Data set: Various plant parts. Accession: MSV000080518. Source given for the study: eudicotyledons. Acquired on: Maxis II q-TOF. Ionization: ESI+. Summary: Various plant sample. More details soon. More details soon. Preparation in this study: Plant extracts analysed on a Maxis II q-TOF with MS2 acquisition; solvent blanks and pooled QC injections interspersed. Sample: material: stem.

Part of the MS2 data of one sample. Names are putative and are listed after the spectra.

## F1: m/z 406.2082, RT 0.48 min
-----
• 227.1272 100% <C12H19O4+>
• 209.1169 53% <C12H17O3+>
• 211.1324 50% <C12H19O3+>
• 193.1220 28% <C12H17O2+>
• 228.1306 15%
• 191.1061 14% <C12H15O2+>
• 211.1662 9%
• 210.1208 7%
• 133.1013 7% <C10H13+>
• 131.0858 5% <C10H11+>
-----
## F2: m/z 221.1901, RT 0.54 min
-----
• 221.1903 100% <C15H25O+ precursor>
• 203.1803 78% <C15H23+ (loss of H2O)>
• 135.1160 73%
• 81.0719 39%
• 119.0856 25% <C9H11+>
• 107.0881 14%
• 147.1124 11%
• 193.1936 11% <C14H25+ (loss of CO)>
• 95.0874 10%
• 127.1133 10%
-----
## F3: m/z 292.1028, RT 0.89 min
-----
• 112.0394 100% <C5H6NO2+>
• 94.0299 29%
• 233.1301 20%
• 84.0447 16% <C4H6NO+>
• 130.0500 12% <C5H8NO3+>
• 113.0411 7%
• 85.0290 5% <C4H5O2+>
• 145.0486 5% <C6H9O4+>
-----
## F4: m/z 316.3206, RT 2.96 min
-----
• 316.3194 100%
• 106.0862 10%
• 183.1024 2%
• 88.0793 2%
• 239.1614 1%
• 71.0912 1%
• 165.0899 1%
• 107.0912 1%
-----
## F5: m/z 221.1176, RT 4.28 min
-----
• 161.0959 100% <C11H13O+ (loss of C2H4O2)>
• 221.1176 22% <C13H17O3+ precursor>
• 162.0986 18%
• 203.1079 11% <C13H15O2+ (loss of H2O)>
• 175.1090 8%
-----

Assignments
F1 (406.2082): Likely formula C18H28O9 ([M+NH4]+, ion C18H32NO9+). Class: Fatty Acyls.
F2 (221.1901): The ion is C15H25O+.
F3 (292.1028): Likely formula C11H17NO8 ([M+H]+, ion C11H18NO8+).
F4 (316.3206): The ion is C19H42NO2+.
F5 (221.1176): The ion is C13H17O3+.
